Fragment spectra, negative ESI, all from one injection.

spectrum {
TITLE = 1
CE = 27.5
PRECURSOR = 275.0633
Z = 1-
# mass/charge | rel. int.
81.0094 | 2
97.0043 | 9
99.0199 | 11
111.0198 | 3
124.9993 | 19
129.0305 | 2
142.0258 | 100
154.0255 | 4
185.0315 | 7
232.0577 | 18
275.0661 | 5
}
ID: C8H11N4O7- fits the precursor and fragments; [M-H]- of C8H12N4O7. Structure not assigned.
Peak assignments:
  m/z 97.0043 C3HN2O2-
  m/z 99.0199 C3H3N2O2-
  m/z 124.9993 C4HN2O3-
  m/z 142.0258 C4H4N3O3-
  m/z 154.0255 C5H4N3O3-
  m/z 185.0315 C5H5N4O4-
  m/z 232.0577 C7H10N3O6-
  m/z 275.0661 precursor

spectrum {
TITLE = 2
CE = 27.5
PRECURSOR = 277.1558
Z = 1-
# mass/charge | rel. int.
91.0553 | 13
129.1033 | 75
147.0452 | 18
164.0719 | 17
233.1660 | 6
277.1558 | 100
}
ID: Composition C15H21N2O3-; not identified further.
Peak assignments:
  m/z 91.0553 C7H7-
  m/z 129.1033 C6H13N2O-
  m/z 147.0452 C9H7O2-
  m/z 164.0719 C9H10NO2-
  m/z 233.1660 C14H21N2O-
  m/z 277.1558 precursor

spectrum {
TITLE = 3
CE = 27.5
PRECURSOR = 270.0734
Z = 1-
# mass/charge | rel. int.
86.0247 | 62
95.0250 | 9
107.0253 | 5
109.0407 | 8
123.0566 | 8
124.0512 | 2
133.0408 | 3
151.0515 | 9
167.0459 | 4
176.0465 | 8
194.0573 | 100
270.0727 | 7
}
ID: Ion formula probably C10H12N3O6-.
Peak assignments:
  m/z 86.0247 C3H4NO2-
  m/z 95.0250 C4H3N2O-
  m/z 107.0253 C5H3N2O-
  m/z 109.0407 C5H5N2O-
  m/z 123.0566 C6H7N2O-
  m/z 151.0515 C7H7N2O2-
  m/z 167.0459 C7H7N2O3-
  m/z 176.0465 C8H6N3O2-
  m/z 194.0573 C8H8N3O3-
  m/z 270.0727 precursor

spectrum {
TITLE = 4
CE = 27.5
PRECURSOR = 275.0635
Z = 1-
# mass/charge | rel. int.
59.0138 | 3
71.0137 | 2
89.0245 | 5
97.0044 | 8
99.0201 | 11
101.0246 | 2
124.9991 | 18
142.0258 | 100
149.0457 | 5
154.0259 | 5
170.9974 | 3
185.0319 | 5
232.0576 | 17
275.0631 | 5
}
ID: Formula only (level 4): C8H12N4O7, [M-H]-.
Peak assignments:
  m/z 89.0245 C3H5O3-
  m/z 97.0044 C3HN2O2-
  m/z 99.0201 C3H3N2O2-
  m/z 124.9991 C4HN2O3-
  m/z 142.0258 C4H4N3O3-
  m/z 149.0457 C5H9O5-
  m/z 154.0259 C5H4N3O3-
  m/z 185.0319 C5H5N4O4-
  m/z 232.0576 C7H10N3O6-
  m/z 275.0631 precursor

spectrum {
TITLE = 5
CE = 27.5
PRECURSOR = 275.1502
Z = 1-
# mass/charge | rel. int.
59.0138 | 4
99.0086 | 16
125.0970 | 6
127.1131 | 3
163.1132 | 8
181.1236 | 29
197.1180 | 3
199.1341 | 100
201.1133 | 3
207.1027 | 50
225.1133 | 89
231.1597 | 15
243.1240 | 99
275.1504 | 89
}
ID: C13H23O6-; most likely C13H24O6 as [M-H]-. No structure assigned. Likely class: Hydroxy acids and derivatives.
Peak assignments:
  m/z 99.0086 C4H3O3-
  m/z 125.0970 C8H13O-
  m/z 163.1132 C11H15O-
  m/z 181.1236 C11H17O2-
  m/z 199.1341 C11H19O3-
  m/z 207.1027 C12H15O3-
  m/z 225.1133 C12H17O4-
  m/z 231.1597 C12H23O4-
  m/z 243.1240 C12H19O5-
  m/z 275.1504 precursor

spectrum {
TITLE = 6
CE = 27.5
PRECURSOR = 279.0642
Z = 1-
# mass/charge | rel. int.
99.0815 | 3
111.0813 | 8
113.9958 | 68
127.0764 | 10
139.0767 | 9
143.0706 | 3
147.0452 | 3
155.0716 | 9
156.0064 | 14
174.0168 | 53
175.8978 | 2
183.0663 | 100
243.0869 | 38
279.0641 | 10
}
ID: C11H16ClO6-; most likely C11H16O6 as [M+Cl]-. No structure assigned.
Peak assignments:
  m/z 111.0813 C7H11O-
  m/z 113.9958 C4H2O4-•
  m/z 127.0764 C7H11O2-
  m/z 139.0767 C8H11O2-
  m/z 155.0716 C8H11O3-
  m/z 156.0064 C6H4O5-•
  m/z 174.0168 C6H6O6-•
  m/z 183.0663 C9H11O4-
  m/z 243.0869 C11H15O6-
  m/z 279.0641 precursor

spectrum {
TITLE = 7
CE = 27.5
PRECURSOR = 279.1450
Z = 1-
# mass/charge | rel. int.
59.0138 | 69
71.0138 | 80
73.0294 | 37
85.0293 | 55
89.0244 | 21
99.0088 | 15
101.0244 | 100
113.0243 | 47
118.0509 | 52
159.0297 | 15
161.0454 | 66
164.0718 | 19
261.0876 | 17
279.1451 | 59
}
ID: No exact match. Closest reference: a known compound, CCCCCOC1(CO)OCC(O)C(O)C1O ([M-H]- 249.1344), shifted by +30.0106 (+CH2O). Likely C12H24O7, observed as [M-H]-. The formula is firmer than the structure.
Peak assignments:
  m/z 59.0138 C2H3O2-
  m/z 71.0138 C3H3O2-
  m/z 73.0294 C3H5O2-
  m/z 85.0293 C4H5O2-
  m/z 89.0244 C3H5O3-
  m/z 99.0088 C4H3O3-
  m/z 101.0244 C4H5O3-
  m/z 113.0243 C5H5O3-
  m/z 161.0454 C6H9O5-
  m/z 279.1451 precursor

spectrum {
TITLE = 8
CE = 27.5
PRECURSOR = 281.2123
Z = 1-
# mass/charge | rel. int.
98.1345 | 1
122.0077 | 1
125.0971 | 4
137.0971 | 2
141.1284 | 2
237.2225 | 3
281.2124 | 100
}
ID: C17H29O3-; most likely C17H30O3 as [M-H]-. No structure assigned. Likely class: Fatty Acyls.
Peak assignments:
  m/z 125.0971 C8H13O-
  m/z 137.0971 C9H13O-
  m/z 141.1284 C9H17O-
  m/z 237.2225 C16H29O-
  m/z 281.2124 precursor

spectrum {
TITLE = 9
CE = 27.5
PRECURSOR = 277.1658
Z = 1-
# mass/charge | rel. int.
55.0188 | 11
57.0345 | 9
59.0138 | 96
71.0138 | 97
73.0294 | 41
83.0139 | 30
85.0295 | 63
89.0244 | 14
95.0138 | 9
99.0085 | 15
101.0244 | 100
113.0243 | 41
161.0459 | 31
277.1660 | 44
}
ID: C13H25O6-; most likely C13H26O6 as [M-H]-. No structure assigned.
Peak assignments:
  m/z 55.0188 C3H3O-
  m/z 57.0345 C3H5O-
  m/z 59.0138 C2H3O2-
  m/z 71.0138 C3H3O2-
  m/z 73.0294 C3H5O2-
  m/z 83.0139 C4H3O2-
  m/z 85.0295 C4H5O2-
  m/z 89.0244 C3H5O3-
  m/z 95.0138 C5H3O2-
  m/z 99.0085 C4H3O3-
  m/z 101.0244 C4H5O3-
  m/z 113.0243 C5H5O3-
  m/z 161.0459 C6H9O5-
  m/z 277.1660 precursor

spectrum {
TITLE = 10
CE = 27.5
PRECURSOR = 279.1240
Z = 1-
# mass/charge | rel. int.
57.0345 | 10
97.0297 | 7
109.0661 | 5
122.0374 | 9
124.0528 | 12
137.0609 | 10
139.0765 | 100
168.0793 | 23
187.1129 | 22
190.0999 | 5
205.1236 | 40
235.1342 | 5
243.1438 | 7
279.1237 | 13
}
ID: C15H19O5-; most likely C15H20O5 as [M-H]-. No structure assigned.
Peak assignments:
  m/z 57.0345 C3H5O-
  m/z 97.0297 C5H5O2-
  m/z 109.0661 C7H9O-
  m/z 124.0528 C7H8O2-•
  m/z 137.0609 C8H9O2-
  m/z 139.0765 C8H11O2-
  m/z 168.0793 C9H12O3-•
  m/z 187.1129 C13H15O-
  m/z 205.1236 C13H17O2-
  m/z 235.1342 C14H19O3-
  m/z 279.1237 precursor
Candidates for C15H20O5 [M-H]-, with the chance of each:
  0.27 Phaseic acid, CC(C=CC1(O)C2(C)COC1(C)CC(=O)C2)=CC(=O)O
  0.04 CC(C=CC12OCC1(O)CC(=O)CC2(C)C)=CC(=O)O
  0.69 not listed

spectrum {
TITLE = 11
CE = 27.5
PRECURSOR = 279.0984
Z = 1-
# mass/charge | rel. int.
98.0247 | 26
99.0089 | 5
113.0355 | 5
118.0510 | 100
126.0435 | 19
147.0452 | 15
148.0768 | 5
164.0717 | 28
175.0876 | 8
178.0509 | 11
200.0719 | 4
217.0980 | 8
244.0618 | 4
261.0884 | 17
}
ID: C13H15N2O5-; most likely C13H16N2O5 as [M-H]-. No structure assigned.
Peak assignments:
  m/z 98.0247 C4H4NO2-
  m/z 99.0089 C4H3O3-
  m/z 113.0355 C4H5N2O2-
  m/z 118.0510 C4H8NO3-
  m/z 126.0435 C5H6N2O2-•
  m/z 147.0452 C9H7O2-
  m/z 148.0768 C9H10NO-
  m/z 164.0717 C9H10NO2-
  m/z 175.0876 C10H11N2O-
  m/z 178.0509 C9H8NO3-
  m/z 200.0719 C12H10NO2-
  m/z 217.0980 C12H13N2O2-
  m/z 261.0884 C13H13N2O4-
Candidates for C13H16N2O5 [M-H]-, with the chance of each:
  0.44 Asp-Phe, NC(CC(=O)O)C(=O)NC(Cc1ccccc1)C(=O)O
  0.06 2-[(2-benzamidoacetyl)amino]-4-hydroxybutanoic acid, O=C(CNC(=O)c1ccccc1)NC(CCO)C(=O)O
  0.50 not listed

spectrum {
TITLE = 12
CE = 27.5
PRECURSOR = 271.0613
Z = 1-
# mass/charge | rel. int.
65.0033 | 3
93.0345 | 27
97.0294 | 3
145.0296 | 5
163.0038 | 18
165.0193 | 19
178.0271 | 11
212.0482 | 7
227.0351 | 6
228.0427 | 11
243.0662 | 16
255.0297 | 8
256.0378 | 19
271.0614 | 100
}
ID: C15H11O5-; most likely C15H12O5 as [M-H]-. No structure assigned.
Peak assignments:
  m/z 65.0033 C4HO-
  m/z 93.0345 C6H5O-
  m/z 97.0294 C5H5O2-
  m/z 145.0296 C9H5O2-
  m/z 165.0193 C8H5O4-
  m/z 178.0271 C9H6O4-•
  m/z 212.0482 C13H8O3-•
  m/z 227.0351 C13H7O4-
  m/z 228.0427 C13H8O4-•
  m/z 243.0662 C14H11O4-
  m/z 256.0378 C14H8O5-•
  m/z 271.0614 precursor

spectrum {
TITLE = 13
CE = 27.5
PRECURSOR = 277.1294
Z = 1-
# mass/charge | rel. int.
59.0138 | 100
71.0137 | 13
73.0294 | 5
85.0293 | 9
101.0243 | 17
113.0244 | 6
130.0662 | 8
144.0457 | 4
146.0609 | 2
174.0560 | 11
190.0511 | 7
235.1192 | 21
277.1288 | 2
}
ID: C12H21O7-; most likely C12H22O7 as [M-H]-. No structure assigned.
Peak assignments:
  m/z 59.0138 C2H3O2-
  m/z 71.0137 C3H3O2-
  m/z 73.0294 C3H5O2-
  m/z 85.0293 C4H5O2-
  m/z 101.0243 C4H5O3-
  m/z 113.0244 C5H5O3-
  m/z 235.1192 C10H19O6-
  m/z 277.1288 precursor

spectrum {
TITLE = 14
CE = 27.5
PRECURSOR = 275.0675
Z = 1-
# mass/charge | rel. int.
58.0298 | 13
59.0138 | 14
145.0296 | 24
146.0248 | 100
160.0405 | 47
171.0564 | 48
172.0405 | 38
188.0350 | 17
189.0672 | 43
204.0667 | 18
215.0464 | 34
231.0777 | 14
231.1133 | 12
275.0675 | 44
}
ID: Composition C13H11N2O5-; not identified further.
Peak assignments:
  m/z 58.0298 C2H4NO-
  m/z 59.0138 C2H3O2-
  m/z 145.0296 C9H5O2-
  m/z 160.0405 C9H6NO2-
  m/z 171.0564 C10H7N2O-
  m/z 172.0405 C10H6NO2-
  m/z 188.0350 C10H6NO3-
  m/z 189.0672 C10H9N2O2-
  m/z 204.0667 C11H10NO3-
  m/z 215.0464 C11H7N2O3-
  m/z 231.0777 C12H11N2O3-
  m/z 275.0675 precursor

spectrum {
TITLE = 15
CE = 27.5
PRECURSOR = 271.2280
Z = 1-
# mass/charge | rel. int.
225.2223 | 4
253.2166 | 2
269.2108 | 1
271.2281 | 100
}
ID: Composition C16H31O3-; not identified further.
Peak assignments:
  m/z 225.2223 C15H29O-
  m/z 271.2281 precursor

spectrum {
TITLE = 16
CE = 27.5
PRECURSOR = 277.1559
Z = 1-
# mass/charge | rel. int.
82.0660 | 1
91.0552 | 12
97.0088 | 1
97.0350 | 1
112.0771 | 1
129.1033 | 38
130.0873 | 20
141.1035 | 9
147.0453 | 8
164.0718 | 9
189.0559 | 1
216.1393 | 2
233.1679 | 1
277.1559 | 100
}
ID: H-Ile-Phe, CCC(C)C(N)C(=O)NC(Cc1ccccc1)C(=O)O or a close isomer (C15H22N2O3, [M-H]-). Likely class: Carboxylic acids and derivatives.
Peak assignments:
  m/z 91.0552 C7H7-
  m/z 129.1033 C6H13N2O-
  m/z 130.0873 C6H12NO2-
  m/z 141.1035 C7H13N2O-
  m/z 147.0453 C9H7O2-
  m/z 164.0718 C9H10NO2-
  m/z 216.1393 C14H18NO-
  m/z 277.1559 precursor

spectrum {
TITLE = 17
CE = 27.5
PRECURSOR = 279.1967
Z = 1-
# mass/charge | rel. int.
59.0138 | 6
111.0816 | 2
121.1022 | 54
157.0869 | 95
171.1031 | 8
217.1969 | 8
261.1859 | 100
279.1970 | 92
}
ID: Composition C17H27O3-; not identified further. Likely class: Fatty Acyls.
Peak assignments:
  m/z 59.0138 C2H3O2-
  m/z 121.1022 C9H13-
  m/z 157.0869 C8H13O3-
  m/z 171.1031 C9H15O3-
  m/z 217.1969 C16H25-
  m/z 261.1859 C17H25O2-
  m/z 279.1970 precursor

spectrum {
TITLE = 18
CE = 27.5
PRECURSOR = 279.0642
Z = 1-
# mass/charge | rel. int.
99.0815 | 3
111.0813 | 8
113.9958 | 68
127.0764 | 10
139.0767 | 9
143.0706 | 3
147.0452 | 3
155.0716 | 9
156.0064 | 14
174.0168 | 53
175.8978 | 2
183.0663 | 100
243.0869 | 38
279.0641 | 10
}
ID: C11H16ClO6-; most likely C11H16O6 as [M+Cl]-. No structure assigned.
Peak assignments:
  m/z 111.0813 C7H11O-
  m/z 113.9958 C4H2O4-•
  m/z 127.0764 C7H11O2-
  m/z 139.0767 C8H11O2-
  m/z 155.0716 C8H11O3-
  m/z 156.0064 C6H4O5-•
  m/z 174.0168 C6H6O6-•
  m/z 183.0663 C9H11O4-
  m/z 243.0869 C11H15O6-
  m/z 279.0641 precursor

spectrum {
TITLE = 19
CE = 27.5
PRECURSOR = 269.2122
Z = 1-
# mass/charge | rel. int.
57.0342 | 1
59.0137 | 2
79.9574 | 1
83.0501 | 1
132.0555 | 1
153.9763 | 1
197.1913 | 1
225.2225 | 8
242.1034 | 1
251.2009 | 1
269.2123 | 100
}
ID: C16H29O3-; most likely C16H30O3 as [M-H]-. No structure assigned. Likely class: Fatty Acyls.
Peak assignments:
  m/z 57.0342 C3H5O-
  m/z 59.0137 C2H3O2-
  m/z 83.0501 C5H7O-
  m/z 197.1913 C13H25O-
  m/z 225.2225 C15H29O-
  m/z 269.2123 precursor
Candidates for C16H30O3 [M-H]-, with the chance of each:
  0.17 16-oxohexadecanoic acid, O=CCCCCCCCCCCCCCCC(=O)O
  0.07 15-oxo-hexadecanoic acid, CC(=O)CCCCCCCCCCCCCC(=O)O
  0.06 14-oxohexadecanoic acid, CCC(=O)CCCCCCCCCCCCC(=O)O
  0.05 11-Oxohexadecanoic acid, CCCCCC(=O)CCCCCCCCCC(=O)O
  0.03 4-keto palmitic acid, CCCCCCCCCCCCC(=O)CCC(=O)O
  0.62 not listed

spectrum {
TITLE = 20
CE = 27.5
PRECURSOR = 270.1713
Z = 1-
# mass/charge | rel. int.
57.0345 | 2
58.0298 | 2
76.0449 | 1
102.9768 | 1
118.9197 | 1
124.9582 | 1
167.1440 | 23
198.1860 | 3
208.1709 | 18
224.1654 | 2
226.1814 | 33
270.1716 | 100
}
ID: Composition C14H24NO4-; not identified further.
Peak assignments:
  m/z 57.0345 C3H5O-
  m/z 58.0298 C2H4NO-
  m/z 167.1440 C11H19O-
  m/z 198.1860 C12H24NO-
  m/z 208.1709 C13H22NO-
  m/z 224.1654 C13H22NO2-
  m/z 226.1814 C13H24NO2-
  m/z 270.1716 precursor

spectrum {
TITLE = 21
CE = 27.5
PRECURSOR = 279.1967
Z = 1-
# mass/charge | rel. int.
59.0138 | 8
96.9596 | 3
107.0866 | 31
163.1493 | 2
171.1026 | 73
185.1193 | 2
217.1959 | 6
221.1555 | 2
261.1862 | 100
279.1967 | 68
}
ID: Composition C17H27O3-; not identified further. Likely class: Fatty Acyls.
Peak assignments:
  m/z 59.0138 C2H3O2-
  m/z 107.0866 C8H11-
  m/z 171.1026 C9H15O3-
  m/z 217.1959 C16H25-
  m/z 261.1862 C17H25O2-
  m/z 279.1967 precursor

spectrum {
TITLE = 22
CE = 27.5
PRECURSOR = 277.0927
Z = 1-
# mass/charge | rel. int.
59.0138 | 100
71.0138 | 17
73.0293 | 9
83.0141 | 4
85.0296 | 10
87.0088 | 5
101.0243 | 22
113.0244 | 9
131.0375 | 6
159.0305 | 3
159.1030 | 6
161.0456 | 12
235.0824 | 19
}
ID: C11H17O8-; most likely C11H18O8 as [M-H]-. No structure assigned.
Peak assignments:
  m/z 59.0138 C2H3O2-
  m/z 71.0138 C3H3O2-
  m/z 73.0293 C3H5O2-
  m/z 85.0296 C4H5O2-
  m/z 87.0088 C3H3O3-
  m/z 101.0243 C4H5O3-
  m/z 113.0244 C5H5O3-
  m/z 159.1030 C8H15O3-
  m/z 161.0456 C6H9O5-
  m/z 235.0824 C9H15O7-

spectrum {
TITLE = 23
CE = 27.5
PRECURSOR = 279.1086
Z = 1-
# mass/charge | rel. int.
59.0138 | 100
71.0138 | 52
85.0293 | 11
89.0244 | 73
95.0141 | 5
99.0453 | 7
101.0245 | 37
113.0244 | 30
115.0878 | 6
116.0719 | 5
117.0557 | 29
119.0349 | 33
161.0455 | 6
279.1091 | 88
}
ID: C11H19O8-; most likely C11H20O8 as [M-H]-. No structure assigned.
Peak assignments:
  m/z 59.0138 C2H3O2-
  m/z 71.0138 C3H3O2-
  m/z 85.0293 C4H5O2-
  m/z 89.0244 C3H5O3-
  m/z 95.0141 C5H3O2-
  m/z 99.0453 C5H7O2-
  m/z 101.0245 C4H5O3-
  m/z 113.0244 C5H5O3-
  m/z 117.0557 C5H9O3-
  m/z 119.0349 C4H7O4-
  m/z 161.0455 C6H9O5-
  m/z 279.1091 precursor

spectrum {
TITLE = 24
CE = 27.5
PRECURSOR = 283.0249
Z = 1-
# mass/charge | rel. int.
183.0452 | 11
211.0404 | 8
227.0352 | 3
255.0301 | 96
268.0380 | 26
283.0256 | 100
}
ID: C15H7O6-; most likely C15H8O6 as [M-H]-. No structure assigned.
Peak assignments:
  m/z 183.0452 C12H7O2-
  m/z 211.0404 C13H7O3-
  m/z 283.0256 precursor
Candidates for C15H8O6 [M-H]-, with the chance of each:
  0.10 (1,4-dihydroxy-9,10-dioxoanthracen-2-yl) formate, O=COc1cc(O)c2c(c1O)C(=O)c1ccccc1C2=O
  0.06 Aureol, O=c1oc2cc(O)cc(O)c2c2oc3cc(O)ccc3c12
  0.05 Lupinalbin A, O=c1c2c(O)cc(O)cc2oc2oc3cc(O)ccc3c12
  0.05 3,4,5-Trihydroxyanthraquinone-2-carboxaldehyde, O=Cc1cc2c(c(O)c1O)C(=O)c1c(O)cccc1C2=O
  0.74 not listed

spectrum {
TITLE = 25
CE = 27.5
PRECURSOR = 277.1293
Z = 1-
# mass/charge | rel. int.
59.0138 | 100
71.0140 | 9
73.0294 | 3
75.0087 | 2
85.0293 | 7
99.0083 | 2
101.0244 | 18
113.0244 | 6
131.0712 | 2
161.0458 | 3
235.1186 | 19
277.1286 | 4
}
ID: C12H21O7-; most likely C12H22O7 as [M-H]-. No structure assigned.
Peak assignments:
  m/z 59.0138 C2H3O2-
  m/z 71.0140 C3H3O2-
  m/z 85.0293 C4H5O2-
  m/z 101.0244 C4H5O3-
  m/z 113.0244 C5H5O3-
  m/z 235.1186 C10H19O6-
  m/z 277.1286 precursor

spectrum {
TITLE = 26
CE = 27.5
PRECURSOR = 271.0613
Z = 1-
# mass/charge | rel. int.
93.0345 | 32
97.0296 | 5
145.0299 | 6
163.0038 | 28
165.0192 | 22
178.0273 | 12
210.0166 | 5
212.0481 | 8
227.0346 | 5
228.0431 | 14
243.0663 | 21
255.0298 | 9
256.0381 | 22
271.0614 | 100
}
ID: C15H11O5-; most likely C15H12O5 as [M-H]-. No structure assigned.
Peak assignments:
  m/z 93.0345 C6H5O-
  m/z 97.0296 C5H5O2-
  m/z 145.0299 C9H5O2-
  m/z 165.0192 C8H5O4-
  m/z 178.0273 C9H6O4-•
  m/z 212.0481 C13H8O3-•
  m/z 227.0346 C13H7O4-
  m/z 228.0431 C13H8O4-•
  m/z 243.0663 C14H11O4-
  m/z 256.0381 C14H8O5-•
  m/z 271.0614 precursor

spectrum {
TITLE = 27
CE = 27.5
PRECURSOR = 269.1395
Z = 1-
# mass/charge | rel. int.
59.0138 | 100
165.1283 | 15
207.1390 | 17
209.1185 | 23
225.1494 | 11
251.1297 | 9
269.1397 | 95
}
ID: Composition C14H21O5-; not identified further.
Peak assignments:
  m/z 59.0138 C2H3O2-
  m/z 165.1283 C11H17O-
  m/z 207.1390 C13H19O2-
  m/z 209.1185 C12H17O3-
  m/z 225.1494 C13H21O3-
  m/z 251.1297 C14H19O4-
  m/z 269.1397 precursor

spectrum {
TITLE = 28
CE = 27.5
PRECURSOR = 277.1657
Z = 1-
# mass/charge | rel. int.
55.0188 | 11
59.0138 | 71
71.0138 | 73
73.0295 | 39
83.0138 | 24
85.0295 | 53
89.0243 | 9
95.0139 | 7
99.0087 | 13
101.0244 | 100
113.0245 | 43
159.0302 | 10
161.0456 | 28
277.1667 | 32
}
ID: C13H25O6-; most likely C13H26O6 as [M-H]-. No structure assigned.
Peak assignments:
  m/z 55.0188 C3H3O-
  m/z 59.0138 C2H3O2-
  m/z 71.0138 C3H3O2-
  m/z 73.0295 C3H5O2-
  m/z 83.0138 C4H3O2-
  m/z 85.0295 C4H5O2-
  m/z 89.0243 C3H5O3-
  m/z 95.0139 C5H3O2-
  m/z 99.0087 C4H3O3-
  m/z 101.0244 C4H5O3-
  m/z 113.0245 C5H5O3-
  m/z 161.0456 C6H9O5-
  m/z 277.1667 precursor

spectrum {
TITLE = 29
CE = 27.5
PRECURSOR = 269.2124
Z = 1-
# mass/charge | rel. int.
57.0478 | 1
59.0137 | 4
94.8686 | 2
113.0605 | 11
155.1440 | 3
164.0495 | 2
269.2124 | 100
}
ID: Composition C16H29O3-; not identified further.
Peak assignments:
  m/z 59.0137 C2H3O2-
  m/z 113.0605 C6H9O2-
  m/z 155.1440 C10H19O-
  m/z 269.2124 precursor

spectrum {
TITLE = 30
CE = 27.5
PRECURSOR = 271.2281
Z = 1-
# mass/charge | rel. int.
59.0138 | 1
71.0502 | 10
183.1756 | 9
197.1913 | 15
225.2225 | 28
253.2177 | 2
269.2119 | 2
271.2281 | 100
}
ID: Composition C16H31O3-; not identified further. Likely class: Fatty Acyls.
Peak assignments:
  m/z 71.0502 C4H7O-
  m/z 183.1756 C12H23O-
  m/z 197.1913 C13H25O-
  m/z 225.2225 C15H29O-
  m/z 253.2177 C16H29O2-
  m/z 271.2281 precursor

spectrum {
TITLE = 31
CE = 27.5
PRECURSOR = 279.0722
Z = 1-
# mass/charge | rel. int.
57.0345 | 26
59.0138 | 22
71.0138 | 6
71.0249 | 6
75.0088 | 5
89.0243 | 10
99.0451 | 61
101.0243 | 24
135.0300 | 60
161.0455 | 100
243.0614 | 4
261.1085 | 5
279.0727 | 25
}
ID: Composition C10H15O9-; not identified further.
Peak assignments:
  m/z 57.0345 C3H5O-
  m/z 59.0138 C2H3O2-
  m/z 71.0138 C3H3O2-
  m/z 75.0088 C2H3O3-
  m/z 89.0243 C3H5O3-
  m/z 99.0451 C5H7O2-
  m/z 101.0243 C4H5O3-
  m/z 135.0300 C4H7O5-
  m/z 161.0455 C6H9O5-
  m/z 279.0727 precursor

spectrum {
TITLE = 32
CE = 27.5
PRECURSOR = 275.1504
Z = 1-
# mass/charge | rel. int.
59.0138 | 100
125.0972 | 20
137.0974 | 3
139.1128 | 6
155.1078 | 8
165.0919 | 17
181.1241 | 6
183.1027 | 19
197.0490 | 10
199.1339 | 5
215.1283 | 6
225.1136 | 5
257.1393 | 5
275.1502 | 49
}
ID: C13H23O6-; most likely C13H24O6 as [M-H]-. No structure assigned.
Peak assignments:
  m/z 59.0138 C2H3O2-
  m/z 125.0972 C8H13O-
  m/z 139.1128 C9H15O-
  m/z 155.1078 C9H15O2-
  m/z 165.0919 C10H13O2-
  m/z 181.1241 C11H17O2-
  m/z 183.1027 C10H15O3-
  m/z 199.1339 C11H19O3-
  m/z 215.1283 C11H19O4-
  m/z 225.1136 C12H17O4-
  m/z 257.1393 C13H21O5-
  m/z 275.1502 precursor

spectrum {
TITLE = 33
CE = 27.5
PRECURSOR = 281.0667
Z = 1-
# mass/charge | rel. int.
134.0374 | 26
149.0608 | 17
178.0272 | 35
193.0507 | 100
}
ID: C13H13O7-; most likely C13H14O7 as [M-H]-. No structure assigned. Likely class: Cinnamic acids and derivatives.
Peak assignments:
  m/z 134.0374 C8H6O2-•
  m/z 149.0608 C9H9O2-
  m/z 178.0272 C9H6O4-•
  m/z 193.0507 C10H9O4-

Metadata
Organism listed for the study: Astragalus membranaceus
MS platform: Q Exactive
Project: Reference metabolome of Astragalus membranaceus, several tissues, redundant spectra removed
